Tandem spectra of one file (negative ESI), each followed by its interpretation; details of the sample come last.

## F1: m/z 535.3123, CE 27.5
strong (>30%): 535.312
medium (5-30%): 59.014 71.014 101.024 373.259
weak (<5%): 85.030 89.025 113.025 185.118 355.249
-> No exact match. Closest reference: a known compound, CCCCCCCCCCCCOC1OC(CO)C(OC2OC(CO)C(O)C(O)C2O)C(O)C1O ([M-H]- 509.2967), shifted by +26.0157 (+C2H2). Likely C26H48O11, observed as [M-H]-. Treat the relationship as a lead only.
Peaks:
  m/z 59.014 C2H3O2-
  m/z 71.014 C3H3O2-
  m/z 85.030 C4H5O2-
  m/z 89.025 C3H5O3-
  m/z 101.024 C4H5O3-
  m/z 113.025 C5H5O3-
  m/z 373.259 C20H37O6-
  m/z 535.312 C26H47O11- (precursor)

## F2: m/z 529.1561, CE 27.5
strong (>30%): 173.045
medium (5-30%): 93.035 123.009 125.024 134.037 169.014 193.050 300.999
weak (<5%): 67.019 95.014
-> C23H29O14-; most likely C23H30O14 as [M-H]-. No structure assigned. (p = 0.96).
Peaks:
  m/z 67.019 C4H3O-
  m/z 93.035 C6H5O-
  m/z 95.014 C5H3O2-
  m/z 125.024 C6H5O3-
  m/z 134.037 C8H6O2-•
  m/z 169.014 C7H5O5-
  m/z 173.045 C7H9O5-
  m/z 193.050 C10H9O4-
Structure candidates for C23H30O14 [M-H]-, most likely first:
  COc1cc(C=CC(=O)OC2C(O)CC(O)(C(=O)O)CC2O)ccc1OC1OC(CO)C(O)C(O)C1O (in silico): 13%
  COc1cc(C=CC(=O)OC2CC(O)(C(=O)O)CC(O)C2O)ccc1OC1OC(CO)C(O)C(O)C1O: 7%
  something else: 80%

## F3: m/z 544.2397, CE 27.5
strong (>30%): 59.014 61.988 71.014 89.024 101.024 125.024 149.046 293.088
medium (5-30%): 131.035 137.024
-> Tentative composition C25H38NO12-. (p = 0.63).
Peaks:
  m/z 59.014 C2H3O2-
  m/z 71.014 C3H3O2-
  m/z 89.024 C3H5O3-
  m/z 101.024 C4H5O3-
  m/z 125.024 C6H5O3-
  m/z 131.035 C5H7O4-
  m/z 137.024 C7H5O3-
  m/z 149.046 C5H9O5-
  m/z 293.088 C11H17O9-

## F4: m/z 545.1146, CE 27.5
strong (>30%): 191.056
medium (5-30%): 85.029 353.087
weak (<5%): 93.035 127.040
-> C22H25O16-; most likely C22H26O16 as [M-H]-. No structure assigned. (p = 0.92).
Peaks:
  m/z 85.029 C4H5O2-
  m/z 191.056 C7H11O6-
  m/z 353.087 C16H17O9-

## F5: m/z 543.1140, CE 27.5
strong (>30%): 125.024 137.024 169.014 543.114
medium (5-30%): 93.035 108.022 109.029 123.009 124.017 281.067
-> C26H23O13-; most likely C26H24O13 as [M-H]-. No structure assigned. Likely class: Organooxygen compounds. (p = 1.00).
Peaks:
  m/z 93.035 C6H5O-
  m/z 108.022 C6H4O2-•
  m/z 109.029 C6H5O2-
  m/z 124.017 C6H4O3-•
  m/z 125.024 C6H5O3-
  m/z 137.024 C7H5O3-
  m/z 169.014 C7H5O5-
  m/z 281.067 C13H13O7-
  m/z 543.114 C26H23O13- (precursor)

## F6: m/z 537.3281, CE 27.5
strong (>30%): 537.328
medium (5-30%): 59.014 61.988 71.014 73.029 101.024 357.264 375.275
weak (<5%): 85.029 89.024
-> Ion formula C26H49O11-; adduct and structure open. (p = 1.00).
Peaks:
  m/z 59.014 C2H3O2-
  m/z 71.014 C3H3O2-
  m/z 73.029 C3H5O2-
  m/z 85.029 C4H5O2-
  m/z 89.024 C3H5O3-
  m/z 101.024 C4H5O3-
  m/z 357.264 C20H37O5-
  m/z 375.275 C20H39O6-
  m/z 537.328 C26H49O11- (precursor)

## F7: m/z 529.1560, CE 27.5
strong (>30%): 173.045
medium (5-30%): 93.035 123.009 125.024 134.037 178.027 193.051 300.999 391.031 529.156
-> C23H29O14-; most likely C23H30O14 as [M-H]-. No structure assigned. (p = 0.98).
Peaks:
  m/z 93.035 C6H5O-
  m/z 125.024 C6H5O3-
  m/z 134.037 C8H6O2-•
  m/z 173.045 C7H9O5-
  m/z 193.051 C10H9O4-
  m/z 529.156 C23H29O14- (precursor)
Structure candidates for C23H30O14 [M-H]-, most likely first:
  COc1cc(C=CC(=O)OC2C(O)CC(O)(C(=O)O)CC2O)ccc1OC1OC(CO)C(O)C(O)C1O (in silico): 13%
  COc1cc(C=CC(=O)OC2CC(O)(C(=O)O)CC(O)C2O)ccc1OC1OC(CO)C(O)C(O)C1O: 7%
  something else: 80%

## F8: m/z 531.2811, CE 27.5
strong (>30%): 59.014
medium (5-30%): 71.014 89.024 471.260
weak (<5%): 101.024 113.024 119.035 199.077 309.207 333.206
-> Ion formula C26H43O11-; adduct and structure open. (p = 0.98).
Peaks:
  m/z 59.014 C2H3O2-
  m/z 71.014 C3H3O2-
  m/z 89.024 C3H5O3-
  m/z 101.024 C4H5O3-
  m/z 113.024 C5H5O3-
  m/z 199.077 C13H11O2-
  m/z 471.260 C24H39O9- loss of C2H4O2

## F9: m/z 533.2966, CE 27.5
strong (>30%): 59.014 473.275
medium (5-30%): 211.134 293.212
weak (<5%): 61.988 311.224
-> Ion formula C26H45O11-; adduct and structure open. (p = 0.98).
Peaks:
  m/z 59.014 C2H3O2-
  m/z 211.134 C12H19O3-
  m/z 293.212 C18H29O3-
  m/z 473.275 C24H41O9- loss of C2H4O2

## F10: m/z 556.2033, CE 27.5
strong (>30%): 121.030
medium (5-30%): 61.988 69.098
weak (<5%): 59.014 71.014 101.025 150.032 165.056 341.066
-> Tentative composition C25H34NO13-. (p = 0.88).
Peaks:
  m/z 59.014 C2H3O2-
  m/z 121.030 C7H5O2-

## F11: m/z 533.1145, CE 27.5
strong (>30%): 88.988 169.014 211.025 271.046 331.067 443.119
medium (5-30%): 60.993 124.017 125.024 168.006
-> Tentative composition C21H25O16-. (p = 0.79).
Peaks:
  m/z 60.993 CHO3-
  m/z 88.988 C2HO4-
  m/z 125.024 C6H5O3-
  m/z 168.006 C7H4O5-•
  m/z 169.014 C7H5O5-
  m/z 211.025 C9H7O6-
  m/z 271.046 C11H11O8-
  m/z 331.067 C13H15O10-
  m/z 443.119 C19H23O12- loss of C2H2O4

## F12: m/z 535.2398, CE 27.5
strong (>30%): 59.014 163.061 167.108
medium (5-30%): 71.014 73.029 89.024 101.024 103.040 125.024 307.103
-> Ion formula C24H39O13-; adduct and structure open. (p = 1.00).
Peaks:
  m/z 59.014 C2H3O2-
  m/z 71.014 C3H3O2-
  m/z 73.029 C3H5O2-
  m/z 89.024 C3H5O3-
  m/z 101.024 C4H5O3-
  m/z 103.040 C4H7O3-
  m/z 125.024 C6H5O3-
  m/z 163.061 C6H11O5-
  m/z 167.108 C10H15O2-
  m/z 307.103 C12H19O9-

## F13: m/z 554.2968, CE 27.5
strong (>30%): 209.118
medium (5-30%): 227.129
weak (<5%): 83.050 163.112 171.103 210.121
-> The ion is best explained as C28H44NO10-.
Peaks:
  m/z 171.103 C9H15O3-
  m/z 209.118 C12H17O3-
  m/z 227.129 C12H19O4-

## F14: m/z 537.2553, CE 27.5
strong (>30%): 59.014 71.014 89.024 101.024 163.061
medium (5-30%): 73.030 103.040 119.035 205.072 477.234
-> Ion formula C24H41O13-; adduct and structure open. (p = 1.00).
Peaks:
  m/z 59.014 C2H3O2-
  m/z 71.014 C3H3O2-
  m/z 73.030 C3H5O2-
  m/z 89.024 C3H5O3-
  m/z 101.024 C4H5O3-
  m/z 103.040 C4H7O3-
  m/z 119.035 C4H7O4-
  m/z 163.061 C6H11O5-
  m/z 205.072 C8H13O6-
  m/z 477.234 C22H37O11- loss of C2H4O2

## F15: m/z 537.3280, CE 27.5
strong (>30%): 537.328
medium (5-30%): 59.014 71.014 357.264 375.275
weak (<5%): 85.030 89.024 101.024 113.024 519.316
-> Ion formula C26H49O11-; adduct and structure open. (p = 1.00).
Peaks:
  m/z 59.014 C2H3O2-
  m/z 71.014 C3H3O2-
  m/z 85.030 C4H5O2-
  m/z 89.024 C3H5O3-
  m/z 101.024 C4H5O3-
  m/z 113.024 C5H5O3-
  m/z 357.264 C20H37O5-
  m/z 375.275 C20H39O6-
  m/z 537.328 C26H49O11- (precursor)

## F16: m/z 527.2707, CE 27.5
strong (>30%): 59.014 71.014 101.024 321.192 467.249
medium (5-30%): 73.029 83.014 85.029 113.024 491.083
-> Ion formula C23H43O13-; adduct and structure open. Likely class: Fatty Acyls. (p = 1.00).
Peaks:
  m/z 59.014 C2H3O2-
  m/z 71.014 C3H3O2-
  m/z 73.029 C3H5O2-
  m/z 83.014 C4H3O2-
  m/z 85.029 C4H5O2-
  m/z 101.024 C4H5O3-
  m/z 113.024 C5H5O3-
  m/z 321.192 C15H29O7-
  m/z 467.249 C21H39O11- loss of C2H4O2

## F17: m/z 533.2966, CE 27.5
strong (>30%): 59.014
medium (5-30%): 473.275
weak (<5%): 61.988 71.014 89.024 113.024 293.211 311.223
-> Ion formula C26H45O11-; adduct and structure open. (p = 0.98).
Peaks:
  m/z 59.014 C2H3O2-
  m/z 71.014 C3H3O2-
  m/z 473.275 C24H41O9- loss of C2H4O2

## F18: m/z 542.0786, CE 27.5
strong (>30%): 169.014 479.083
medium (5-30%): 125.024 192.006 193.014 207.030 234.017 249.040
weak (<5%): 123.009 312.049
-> Formula only (level 4): C21H21NO16, [M-H]-.
Peaks:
  m/z 125.024 C6H5O3-
  m/z 169.014 C7H5O5-
  m/z 193.014 C9H5O5-
  m/z 207.030 C10H7O5-
  m/z 234.017 C11H6O6-•
  m/z 249.040 C12H9O6-

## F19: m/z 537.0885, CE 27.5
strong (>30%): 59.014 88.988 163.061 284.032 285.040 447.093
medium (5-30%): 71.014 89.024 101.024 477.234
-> Tentative composition C23H21O15-. (p = 0.83).
Peaks:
  m/z 59.014 C2H3O2-
  m/z 71.014 C3H3O2-
  m/z 88.988 C2HO4-
  m/z 89.024 C3H5O3-
  m/z 101.024 C4H5O3-
  m/z 163.061 C6H11O5-
  m/z 284.032 C15H8O6-•
  m/z 285.040 C15H9O6-
  m/z 447.093 C21H19O11- loss of C2H2O4

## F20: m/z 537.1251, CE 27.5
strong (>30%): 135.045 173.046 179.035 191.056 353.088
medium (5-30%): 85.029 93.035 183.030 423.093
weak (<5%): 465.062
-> C24H25O14-; most likely C24H26O14 as [M-H]-. No structure assigned. Likely class: Organooxygen compounds. (p = 0.93).
Peaks:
  m/z 85.029 C4H5O2-
  m/z 93.035 C6H5O-
  m/z 135.045 C8H7O2-
  m/z 173.046 C7H9O5-
  m/z 179.035 C9H7O4-
  m/z 183.030 C8H7O5-
  m/z 191.056 C7H11O6-
  m/z 353.088 C16H17O9-
  m/z 423.093 C19H19O11-

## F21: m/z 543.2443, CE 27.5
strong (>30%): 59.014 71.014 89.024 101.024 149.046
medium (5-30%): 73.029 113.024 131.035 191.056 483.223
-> Ion formula C26H39O12-; adduct and structure open. (p = 0.99).
Peaks:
  m/z 59.014 C2H3O2-
  m/z 71.014 C3H3O2-
  m/z 73.029 C3H5O2-
  m/z 89.024 C3H5O3-
  m/z 101.024 C4H5O3-
  m/z 113.024 C5H5O3-
  m/z 131.035 C5H7O4-
  m/z 149.046 C5H9O5-
  m/z 191.056 C7H11O6-
  m/z 483.223 C24H35O10- loss of C2H4O2

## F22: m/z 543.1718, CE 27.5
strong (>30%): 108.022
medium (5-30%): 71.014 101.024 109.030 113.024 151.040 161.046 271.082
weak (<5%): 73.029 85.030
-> Ion formula C24H31O14-; adduct and structure open. (p = 1.00).
Peaks:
  m/z 71.014 C3H3O2-
  m/z 85.030 C4H5O2-
  m/z 101.024 C4H5O3-
  m/z 108.022 C6H4O2-•
  m/z 109.030 C6H5O2-
  m/z 113.024 C5H5O3-
  m/z 151.040 C8H7O3-
  m/z 161.046 C6H9O5-
  m/z 271.082 C12H15O7-
Structure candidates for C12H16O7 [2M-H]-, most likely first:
  Arbutin, OCC1OC(Oc2ccc(O)cc2)C(O)C(O)C1O: 30%
  something else: 70%

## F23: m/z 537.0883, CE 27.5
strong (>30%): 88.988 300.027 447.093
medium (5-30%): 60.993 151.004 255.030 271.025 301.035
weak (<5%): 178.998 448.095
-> Tentative composition C23H21O15-. (p = 0.79).
Peaks:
  m/z 60.993 CHO3-
  m/z 88.988 C2HO4-
  m/z 300.027 C15H8O7-•
  m/z 301.035 C15H9O7-
  m/z 447.093 C21H19O11- loss of C2H2O4

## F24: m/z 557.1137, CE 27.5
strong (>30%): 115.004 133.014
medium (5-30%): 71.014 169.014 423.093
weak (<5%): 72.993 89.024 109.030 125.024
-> Ion formula C23H25O16-; adduct and structure open. (p = 0.91).
Peaks:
  m/z 71.014 C3H3O2-
  m/z 115.004 C4H3O4-
  m/z 133.014 C4H5O5-
  m/z 169.014 C7H5O5-
  m/z 423.093 C19H19O11-

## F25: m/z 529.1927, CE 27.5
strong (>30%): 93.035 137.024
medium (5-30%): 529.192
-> C24H33O13-; most likely C24H34O13 as [M-H]-. No structure assigned. (p = 0.91).
Peaks:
  m/z 93.035 C6H5O-
  m/z 137.024 C7H5O3-
  m/z 529.192 C24H33O13- (precursor)

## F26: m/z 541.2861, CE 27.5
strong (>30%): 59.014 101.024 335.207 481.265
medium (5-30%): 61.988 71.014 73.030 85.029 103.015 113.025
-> Ion formula C24H45O13-; adduct and structure open. (p = 1.00).
Peaks:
  m/z 59.014 C2H3O2-
  m/z 71.014 C3H3O2-
  m/z 73.030 C3H5O2-
  m/z 85.029 C4H5O2-
  m/z 101.024 C4H5O3-
  m/z 113.025 C5H5O3-
  m/z 335.207 C16H31O7-
  m/z 481.265 C22H41O11- loss of C2H4O2

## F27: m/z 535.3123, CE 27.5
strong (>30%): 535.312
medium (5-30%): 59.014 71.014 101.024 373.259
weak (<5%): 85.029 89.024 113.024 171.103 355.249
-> C26H47O11-; most likely C26H48O11 as [M-H]-. No structure assigned. (p = 0.96).
Peaks:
  m/z 59.014 C2H3O2-
  m/z 71.014 C3H3O2-
  m/z 85.029 C4H5O2-
  m/z 89.024 C3H5O3-
  m/z 101.024 C4H5O3-
  m/z 113.024 C5H5O3-
  m/z 171.103 C9H15O3-
  m/z 355.249 C20H35O5-
  m/z 373.259 C20H37O6-
  m/z 535.312 C26H47O11- (precursor)

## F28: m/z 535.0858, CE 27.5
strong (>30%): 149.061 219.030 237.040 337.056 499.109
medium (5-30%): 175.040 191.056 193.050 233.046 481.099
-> C21H24ClO14-; most likely C21H24O14 as [M+Cl]-. No structure assigned. (p = 0.96).
Peaks:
  m/z 149.061 C9H9O2-
  m/z 175.040 C10H7O3-
  m/z 191.056 C7H11O6-
  m/z 193.050 C10H9O4-
  m/z 219.030 C11H7O5-
  m/z 233.046 C12H9O5-
  m/z 237.040 C11H9O6-
  m/z 337.056 C15H13O9-
  m/z 481.099 C21H21O13- loss of H3ClO
  m/z 499.109 C21H23O14- loss of HCl

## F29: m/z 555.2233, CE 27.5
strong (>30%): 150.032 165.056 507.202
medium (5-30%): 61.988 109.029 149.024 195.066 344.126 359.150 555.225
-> Ion formula C30H35O10-; adduct and structure open. (p = 0.99).
Peaks:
  m/z 109.029 C6H5O2-
  m/z 149.024 C8H5O3-
  m/z 150.032 C8H6O3-•
  m/z 165.056 C9H9O3-
  m/z 195.066 C10H11O4-
  m/z 359.150 C20H23O6-
  m/z 507.202 C29H31O8- loss of CH4O2
  m/z 555.225 C30H35O10- (precursor)

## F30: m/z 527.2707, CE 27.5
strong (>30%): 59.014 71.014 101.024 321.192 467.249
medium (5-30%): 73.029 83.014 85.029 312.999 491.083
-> C23H43O13-; most likely C21H40O11 as [M+CH3COO]-. No structure assigned. (p = 0.90).
Peaks:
  m/z 59.014 C2H3O2-
  m/z 71.014 C3H3O2-
  m/z 73.029 C3H5O2-
  m/z 83.014 C4H3O2-
  m/z 85.029 C4H5O2-
  m/z 101.024 C4H5O3-
  m/z 321.192 C15H29O7-
  m/z 467.249 C21H39O11- loss of C2H4O2

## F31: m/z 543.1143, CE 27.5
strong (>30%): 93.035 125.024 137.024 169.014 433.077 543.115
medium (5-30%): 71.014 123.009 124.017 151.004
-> C26H23O13-; most likely C26H24O13 as [M-H]-. No structure assigned. Likely class: Organooxygen compounds. (p = 1.00).
Peaks:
  m/z 71.014 C3H3O2-
  m/z 93.035 C6H5O-
  m/z 124.017 C6H4O3-•
  m/z 125.024 C6H5O3-
  m/z 137.024 C7H5O3-
  m/z 169.014 C7H5O5-
  m/z 433.077 C20H17O11-
  m/z 543.115 C26H23O13- (precursor)

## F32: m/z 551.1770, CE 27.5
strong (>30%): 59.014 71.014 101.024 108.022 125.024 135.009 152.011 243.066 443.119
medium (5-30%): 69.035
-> C26H31O13-; most likely C26H32O13 as [M-H]-. No structure assigned. Likely class: Organooxygen compounds. (p = 1.00).
Peaks:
  m/z 59.014 C2H3O2-
  m/z 69.035 C4H5O-
  m/z 71.014 C3H3O2-
  m/z 101.024 C4H5O3-
  m/z 108.022 C6H4O2-•
  m/z 125.024 C6H5O3-
  m/z 152.011 C7H4O4-•
  m/z 243.066 C14H11O4-
  m/z 443.119 C19H23O12-

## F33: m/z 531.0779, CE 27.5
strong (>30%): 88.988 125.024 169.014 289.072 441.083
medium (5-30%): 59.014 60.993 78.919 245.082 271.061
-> C24H19O14-; most likely C24H20O14 as [M-H]-. No structure assigned. (p = 0.96).
Peaks:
  m/z 59.014 C2H3O2-
  m/z 60.993 CHO3-
  m/z 88.988 C2HO4-
  m/z 125.024 C6H5O3-
  m/z 169.014 C7H5O5-
  m/z 245.082 C14H13O4-
  m/z 271.061 C15H11O5-
  m/z 289.072 C15H13O6-
  m/z 441.083 C22H17O10- loss of C2H2O4

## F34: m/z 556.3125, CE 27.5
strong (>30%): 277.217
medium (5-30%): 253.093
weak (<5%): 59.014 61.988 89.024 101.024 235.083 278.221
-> Formula only (level 4): ion C28H46NO10-; adduct uncertain.
Peaks:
  m/z 253.093 C9H17O8-
  m/z 277.217 C18H29O2-

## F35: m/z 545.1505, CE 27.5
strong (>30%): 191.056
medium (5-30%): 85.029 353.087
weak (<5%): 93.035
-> Tentative composition C23H29O15-. (p = 0.60).
Peaks:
  m/z 85.029 C4H5O2-
  m/z 191.056 C7H11O6-
  m/z 353.087 C16H17O9-

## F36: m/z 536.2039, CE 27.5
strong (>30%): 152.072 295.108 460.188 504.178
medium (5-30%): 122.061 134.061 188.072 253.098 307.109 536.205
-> C28H30N3O8-; most likely C28H31N3O8 as [M-H]-. No structure assigned. (p = 0.97).
Peaks:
  m/z 122.061 C7H8NO-
  m/z 134.061 C8H8NO-
  m/z 152.072 C8H10NO2-
  m/z 188.072 C11H10NO2-
  m/z 253.098 C15H13N2O2-
  m/z 295.108 C17H15N2O3-
  m/z 307.109 C18H15N2O3-
  m/z 460.188 C26H26N3O5- loss of C2H4O3
  m/z 504.178 C27H26N3O7- loss of CH4O
  m/z 536.205 C28H30N3O8- (precursor)

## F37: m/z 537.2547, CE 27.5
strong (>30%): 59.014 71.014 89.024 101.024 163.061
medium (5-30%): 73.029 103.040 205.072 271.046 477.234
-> Ion formula C24H41O13-; adduct and structure open. (p = 1.00).
Peaks:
  m/z 59.014 C2H3O2-
  m/z 71.014 C3H3O2-
  m/z 73.029 C3H5O2-
  m/z 89.024 C3H5O3-
  m/z 101.024 C4H5O3-
  m/z 103.040 C4H7O3-
  m/z 163.061 C6H11O5-
  m/z 205.072 C8H13O6-
  m/z 271.046 C11H11O8-
  m/z 477.234 C22H37O11- loss of C2H4O2

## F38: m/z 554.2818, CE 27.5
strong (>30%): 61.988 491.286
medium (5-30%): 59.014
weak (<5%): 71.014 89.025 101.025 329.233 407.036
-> The ion is best explained as C24H44NO13-.
Peaks:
  m/z 59.014 C2H3O2-

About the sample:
Study organism: Bergenia purpurascens
MS platform: Q Exactive
Dataset: Reference metabolome of Bergenia purpurascens, several tissues, redundant spectra removed
